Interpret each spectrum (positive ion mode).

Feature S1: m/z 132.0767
strong (>30%): 132.0767 [C4H10N3O2+ precursor] 90.0553 [C3H8NO2+ loss of CH2N2]
medium (5-30%): 87.0793 72.0561 114.0660 [C4H8N3O+ loss of H2O] 87.0554 [C3H7N2O+ loss of CH3NO] 69.0449 [C3H5N2+ loss of CH5NO2] 119.0686
weak (<5%): 84.0819
Result: Composition C4H10N3O2+; not identified further. It comes off at 15 s.

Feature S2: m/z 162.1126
strong (>30%): 162.1125 [C7H16NO3+ precursor] 102.0917 [C5H12NO+ loss of C2H4O2] 103.0393 [C4H7O3+ loss of C3H9N] 85.0292 [C4H5O2+ loss of C3H11NO]
medium (5-30%): 160.1320 101.0602 [C5H9O2+ loss of C2H7NO] 60.0827
weak (<5%): 104.0416 109.0764 58.0662 103.0973 83.0497 102.0647 86.0321 121.0458 110.0833 123.0919 100.0754 81.0476 88.0220
Result: Composition C7H16NO3+; not identified further. It comes off at 15 s.

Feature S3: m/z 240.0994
strong (>30%): 194.0929 [C9H12N3O2+ loss of CH2O2] 176.0820 [C9H10N3O+ loss of CH2O2 + H2O] 240.1019 148.0866 [C8H10N3+ loss of C2H4O4]
medium (5-30%): 150.1017 [C8H12N3+ loss of C2H2O4] 135.0571 135.0796 121.0762 [C7H9N2+ loss of C3H5NO4] 149.0919 163.0739 110.0717 [C5H8N3+ loss of C5H6O4] 195.0735 133.0591 120.0807 [C8H10N+ loss of C2H4N2O4] 128.0822 [C5H10N3O+ loss of C5H4O3] 177.0817
weak (<5%): 212.0694 161.0588 107.0614 [C6H7N2+ loss of C4H7NO4] 212.1046 109.0761 196.1087
Result: Likely formula C10H13N3O4 ([M+H]+, ion C10H14N3O4+). Likely class: Carboxylic acids and derivatives. It comes off at 33 s.

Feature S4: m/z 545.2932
strong (>30%): 432.2101 [C17H30N5O8+ loss of C6H11NO] 545.2939 [C23H41N6O9+ precursor] 169.0971 [C8H13N2O2+] 141.1024 [C7H13N2O+] 256.1294 [C11H18N3O4+] 211.1453 [C11H19N2O2+]
medium (5-30%): 282.1812 [C14H24N3O3+] 183.1491 [C10H19N2O+] 177.0863 [C6H13N2O4+] 433.2079 [C21H29N4O6+ loss of C2H12N2O3] 357.1775 [C15H25N4O6+ loss of C8H16N2O3] 189.0865 [C7H13N2O4+] 339.1660 369.2127 264.1195 [C9H18N3O6+] 414.1974 [C17H28N5O7+ loss of C6H13NO2] 244.0923 [C9H14N3O5+] 159.0761 [C6H11N2O3+] 246.1098 170.1030 257.1314 228.0975 [C9H14N3O4+]
Result: Likely formula C23H40N6O9 ([M+H]+, ion C23H41N6O9+). Likely class: Polypeptides. It comes off at 38 s.

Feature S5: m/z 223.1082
strong (>30%): 120.0808 [C8H10N+ loss of C3H5NO3]
medium (5-30%): 103.0540 [C8H7+ loss of C3H8N2O3] 137.0459 110.0725
weak (<5%): 98.0611 [C5H8NO+ loss of C6H7NO2]
Result: Likely formula C11H14N2O3 ([M+H]+, ion C11H15N2O3+). It comes off at 38 s.
Ranked candidates for C11H14N2O3 [M+H]+: Glycyl-phenylalanine, NCC(=O)NC(Cc1ccccc1)C(=O)O, p=0.44; none of these, p=0.56

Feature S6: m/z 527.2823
strong (>30%): 230.1147 [C9H16N3O4+]
medium (5-30%): 197.1272 [C8H15N5O+•] 527.2773 [C23H39N6O8+ precursor] 231.1158 331.1624 [C13H23N4O6+ loss of C10H16N2O2] 199.1070 [C9H15N2O3+] 213.0892 [C10H9N6+] 428.2144 [C18H30N5O7+ loss of C5H9NO] 70.0653 [C4H8N+] 169.1350 171.1125 [C8H15N2O2+] 298.1738
weak (<5%): 181.0988 341.1463 198.1340 313.1451 200.1113 429.2171 314.1487 332.1708 232.1170 510.2493
Result: Likely formula C23H38N6O8 ([M+H]+, ion C23H39N6O8+). It comes off at 56 s.
Ranked candidates for C23H38N6O8 [M+H]+: CC(C)C(N)C(=O)N1CCCC1C(=O)NC(C(=O)N1CCCC1C(=O)NC(CC(N)=O)C(=O)O)C(C)O (in silico), p=0.20; none of these, p=0.80

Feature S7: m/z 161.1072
strong (>30%): 144.0803 [C10H10N+ loss of NH3] 143.0729 [C10H9N+•]
medium (5-30%): 117.0683 115.0542 [C9H7+ loss of CH6N2] 145.0838 155.0606 91.0551 [C7H7+ loss of C3H6N2]
weak (<5%): 118.0719 103.0539 116.0586 142.0639 128.0519 127.0539 146.0617 89.0385 129.0610 156.0664 132.0804
Result: Composition C10H13N2+; not identified further. It comes off at 76 s.

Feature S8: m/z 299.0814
strong (>30%): 137.0456 [C5H5N4O+ loss of C6H10O3S] 145.0317 [C6H9O2S+ loss of C5H6N4O2] 163.0423 [C6H11O3S+ loss of C5H4N4O]
medium (5-30%): 75.0277 97.0291 [C5H5O2+] 61.0124 103.0206 [C4H7OS+ loss of C7H8N4O3] 147.0272
Result: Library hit: 5'-Methylthioinosine; C11H14N4O4S; [M+H]+; CSCC1OC(n2cnc3c(=O)[nH]cnc32)C(O)C1O. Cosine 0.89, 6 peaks. It comes off at 80 s.

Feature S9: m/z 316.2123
strong (>30%): 102.0915 [C5H12NO+] 123.1163 [C9H15+ loss of C7H15NO5]
medium (5-30%): 316.2131 [C16H30NO5+ precursor] 115.0392 [C5H7O3+] 128.1088 84.0804 [C5H10N+] 81.0704 [C6H9+] 103.0940
weak (<5%): 184.1720 124.1168 129.1117
Result: Likely formula C16H29NO5 ([M+H]+, ion C16H30NO5+). It comes off at 156 s.
Ranked candidates for C16H29NO5 [M+H]+: COC(=O)CCC(=O)OCCN1C(C)(C)CC(O)CC1(C)C, p=0.11; CC1(C)CC(OC(=O)CCCC(=O)O)CC(C)(C)N1CCO (in silico), p=0.03; COC(=O)CCC(=O)OC1CC(C)(C)N(CCO)C(C)(C)C1 (in silico), p=0.03; none of these, p=0.83

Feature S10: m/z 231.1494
strong (>30%): 121.0650 [C8H9O+ loss of C6H10N2] 111.0919 [C6H11N2+ loss of C8H8O]
medium (5-30%): 103.0538 [C8H7+ loss of C6H12N2O] 231.1496 [C14H19N2O+ precursor] 91.0543 [C7H7+ loss of C7H12N2O] 93.0699 [C7H9+ loss of C7H10N2O] 122.0701
weak (<5%): 104.0573 77.0367 105.0434 81.0341 107.0502 70.0650 95.0515 94.0747 112.0953
Result: Composition C14H19N2O+; not identified further. It comes off at 190 s.

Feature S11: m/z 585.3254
strong (>30%): 227.1028 [C10H15N2O4+] 340.1873 [C16H26N3O5+] 472.2416 [C20H34N5O8+ loss of C6H11NO] 585.3243 [C26H45N6O9+ precursor]
medium (5-30%): 199.1082 [C9H15N2O3+] 246.1450 [C10H20N3O4+] 133.0612 [C4H9N2O3+] 211.1449 [C11H19N2O2+] 455.2150 [C20H31N4O8+ loss of C6H14N2O] 473.2422 341.1913 453.2733 215.1399 [C10H19N2O3+] 183.1495 [C10H19N2O+] 243.1351 425.2767 228.1052 229.1168 312.1924 [C15H26N3O4+] 70.0659 [C4H8N+] 86.0971 [C5H12N+] 375.1865 [C15H27N4O7+]
Result: Likely formula C26H44N6O9 ([M+H]+, ion C26H45N6O9+). It comes off at 206 s.
Ranked candidates for C26H44N6O9 [M+H]+: CCC(C)C(N)C(=O)N1CCCC1C(=O)NC(CCC(=O)O)C(=O)NC(C(=O)NC(CC(N)=O)C(=O)O)C(C)CC (in silico), p=0.11; CCC(C)C(N)C(=O)N1CCCC1C(=O)NC(CCC(=O)O)C(=O)NC(CC(C)C)C(=O)NC(CC(N)=O)C(=O)O (in silico), p=0.04; none of these, p=0.85

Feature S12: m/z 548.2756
strong (>30%): 286.1407 [C12H20N3O5+] 229.1183 [C10H17N2O4+] 201.1226 143.1174 [C7H15N2O+] 150.0595
medium (5-30%): 371.2292 [C17H31N4O5+ loss of C6H11NO3S] 171.1141 287.1429 187.0701 [C5H9N5O3+•] 263.1401 [C14H19N2O3+] 399.2277 [C15H35N4O6S+ loss of C8H7NO2] 230.1201 86.0971 [C5H12N+] 202.1280 372.2315 548.2784 [C23H42N5O8S+ precursor] 72.0807 [C4H10N+] 320.1644 169.0617 [C7H9N2O3+] 300.1589 254.1527 268.1269
Result: Likely formula C23H41N5O8S ([M+H]+, ion C23H42N5O8S+). It comes off at 213 s.

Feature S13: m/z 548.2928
strong (>30%): 201.1233 [C9H17N2O3+] 215.1392 [C10H19N2O3+]
medium (5-30%): 229.1175 219.1341 [C9H19N2O4+] 145.0967 [C6H13N2O2+] 173.0922 [C7H13N2O3+] 326.1700 [C15H24N3O5+] 189.0867 [C7H13N2O4+] 161.0927 [C6H13N2O3+] 243.1357 197.1282 [C10H17N2O2+] 203.1407 284.1615 [C13H22N3O4+] 202.1263 320.1833 308.1611 [C15H22N3O4+] 86.0970 [C5H12N+] 312.1568 [C14H22N3O5+] 171.0779 304.1856 [C13H26N3O5+] 225.1246 [C11H17N2O3+] 156.1028 [C8H14NO2+]
Result: Likely formula C23H41N5O10 ([M+H]+, ion C23H42N5O10+). It comes off at 216 s.

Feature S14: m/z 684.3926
strong (>30%): 472.2406 [C20H34N5O8+] 227.1029 [C10H15N2O4+] 340.1878
medium (5-30%): 473.2454 246.1448 [C10H20N3O4+] 199.1072 [C9H15N2O3+] 455.2112 [C15H31N6O10+] 133.0602 [C4H9N2O3+] 341.1922 228.1048
weak (<5%): 185.1656 [C10H21N2O+] 439.2549 684.3875 [C31H54N7O10+ precursor] 474.2443 585.3233 [C26H45N6O9+ loss of C5H9NO] 552.3449 200.1119 213.1600 375.1871 229.1169 243.1335 86.0993
Result: Likely formula C31H53N7O10 ([M+H]+, ion C31H54N7O10+). It comes off at 220 s.

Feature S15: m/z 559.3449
strong (>30%): 297.1556 315.1660 [C13H23N4O5+] 228.1347 [C10H18N3O3+] 86.0970 [C5H12N+] 287.1725 [C12H23N4O4+] 171.1122 [C8H15N2O2+] 173.1283 [C8H17N2O2+] 400.2542 [C18H34N5O5+ loss of C7H13NO3]
medium (5-30%): 202.0827 [C7H12N3O4+] 245.1867 [C12H25N2O3+] 269.1648 [C17H21N2O+] 316.1664 201.1224 559.3417 [C25H47N6O8+ precursor] 410.2416 298.1608 428.2460 240.1363 270.1487 [C17H20NO2+] 288.1718 [C16H22N3O2+] 296.1981 [C15H26N3O3+] 258.1466
Result: Likely formula C25H46N6O8 ([M+H]+, ion C25H47N6O8+). It comes off at 232 s.

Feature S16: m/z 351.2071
strong (>30%): 351.2073 [C22H27N2O2+ precursor] 231.1489 [C14H19N2O+ loss of C8H8O] 121.0646 [C8H9O+]
medium (5-30%): 111.0916 [C6H11N2+] 232.1520 122.0689
weak (<5%): 103.0546 [C8H7+] 93.0706 [C7H9+] 112.0952 91.0551 124.0985 233.1536 105.0441
Result: Composition C22H27N2O2+; not identified further. It comes off at 241 s.

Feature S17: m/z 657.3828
strong (>30%): 316.1871 [C14H26N3O5+] 229.1186 [C10H17N2O4+]
medium (5-30%): 429.2729 201.1229 [C9H17N2O3+] 317.1912 185.0914 [C8H13N2O3+] 219.1334 [C9H19N2O4+] 157.0981 [C7H13N2O2+] 657.3806 [C30H53N6O10+ precursor] 298.1779 342.2004
weak (<5%): 430.2770 368.1832 318.1929 70.0659 86.0965 183.1486 211.1422 439.2596 230.1231 343.2080 203.1055
Result: Likely formula C30H52N6O10 ([M+H]+, ion C30H53N6O10+). It comes off at 251 s.

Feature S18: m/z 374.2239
strong (>30%): 144.0804 [C10H10N+] 231.1493 [C14H19N2O+ loss of C10H9N]
medium (5-30%): 374.2186 121.0650 [C8H9O+] 111.0909 [C6H11N2+] 145.0836 232.1535 117.0701 [C9H9+] 308.2012 [C21H26NO+ loss of C3H2N2]
weak (<5%): 143.0731 122.0671 183.1492 [C10H19N2O+ loss of C14H9N]
Result: Composition C24H28N3O+; not identified further. Likely class: Indoles and derivatives. It comes off at 285 s.

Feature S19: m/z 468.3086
strong (>30%): 184.0735 [C5H15NO4P+]
medium (5-30%): 104.1071 [C5H14NO+] 259.1147 124.9994 [C2H6O4P+] 468.3093 [C22H47NO7P+ precursor] 215.0901 285.2421 [C17H33O3+ loss of C5H14NO4P]
weak (<5%): 258.1101 450.2953 185.0749
Result: Lipid: LPC 14:0 (C22H46NO7P, [M+H]+). Branching and the place of the chain on the backbone are not determined. It comes off at 385 s.

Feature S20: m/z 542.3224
strong (>30%): 184.0736 483.2492 [C23H41NaO7P+ loss of C3H9N] 104.1073 [C5H14NO+]
medium (5-30%): 484.2518 146.9816 [C2H5NaO4P+] 542.3221 [C26H50NNaO7P+ precursor] 337.2743 [C21H37O3+] 124.9998 526.3298 86.0968 [C5H12N+] 185.0765
weak (<5%): 485.2540 338.2768 258.1105 439.2210 473.1978 105.1101 502.3300 337.2062 527.3323 361.2708 240.1001
Result: Composition C26H50NNaO7P+; not identified further. Likely class: Glycerophospholipids. It comes off at 408 s.

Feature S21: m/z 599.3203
strong (>30%): 339.2902 [C21H39O3+]
medium (5-30%): 340.2934 155.0106 [C3H8O5P+] 265.2528 [C18H33O+] 98.9842 [H4O4P+]
weak (<5%): 173.0209 [C3H10O6P+] 335.0746 [C9H20O11P+] 261.0372 341.2957 109.1011 135.1168 95.0859 121.1018 97.1013 247.2432 149.1316 427.3060 266.2551 83.0859 109.0282
Result: Likely formula C27H51O12P ([M+H]+, ion C27H52O12P+). It comes off at 411 s.

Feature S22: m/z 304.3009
strong (>30%): 304.3011 [C21H38N+ precursor] 212.2382 [C14H30N+ loss of C7H8] 91.0546 [C7H7+]
medium (5-30%): 92.0594 213.2430
Result: [M]+ of C21H38N: Benzododecinium, CCCCCCCCCCCC[N+](C)(C)Cc1ccccc1, or an isomer much like it. It comes off at 415 s.
Ranked candidates for C21H38N [M]+: Benzododecinium, CCCCCCCCCCCC[N+](C)(C)Cc1ccccc1, p=0.97; none of these, p=0.03

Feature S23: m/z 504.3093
strong (>30%): 363.2897 [C23H39O3+ loss of C2H8NO4P]
medium (5-30%): 364.2924 332.2948 [C22H38NO+ loss of C3H9O6P] 184.0758 [C12H10NO+] 333.3002 [C19H41O4+ loss of C6H6NO3P] 340.2948 120.9669 459.2484
weak (<5%): 121.1018 [C9H13+] 339.2967 95.0882 135.1146 361.2744 [C23H37O3+ loss of C2H10NO4P] 109.1029 216.0627 [C5H15NO6P+] 98.9850 [H4O4P+] 289.2540 163.1470 198.0518 81.0692 93.0684 271.2470
Result: Composition C25H47NO7P+; not identified further. It comes off at 420 s.

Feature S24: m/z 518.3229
strong (>30%): 184.0736 459.2503 [C21H41NaO7P+ loss of C3H9N]
medium (5-30%): 460.2569 104.1080 [C5H14NO+] 313.2733 [C19H37O3+] 146.9831 518.3239 [C24H50NNaO7P+ precursor] 124.9999 86.0974 [C5H12N+]
weak (<5%): 457.2712 [C22H43NaO6P+ loss of C2H7NO] 185.0755 339.2946
Result: Composition C24H50NNaO7P+; not identified further. It comes off at 422 s.

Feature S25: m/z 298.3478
strong (>30%): 298.3478 [C20H44N+ precursor]
medium (5-30%): 186.2217 [C12H28N+ loss of C8H16] 158.1901 [C10H24N+ loss of C10H20]
weak (<5%): 159.1950 156.1738 184.2058 [C12H26N+ loss of C8H18] 187.2244
Result: Composition C20H44N+; not identified further. It comes off at 439 s.

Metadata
Source given for the study: food metagenome
Instrument: maXis
Preparation in this study: Ethanol-water (19:1) extraction using FoodOmics protocol; sulfadimethoxine internal standard; C18 reverse-phase UHPLC; Bruker maXis Impact HD, ESI positive, MS and MS/MS.
This injection: extract: ethanol-water (19:1); material: ground meat; strain: conventional ground beef; method: C18 RP-UHPLC, positive ESI, maXis Impact
Study: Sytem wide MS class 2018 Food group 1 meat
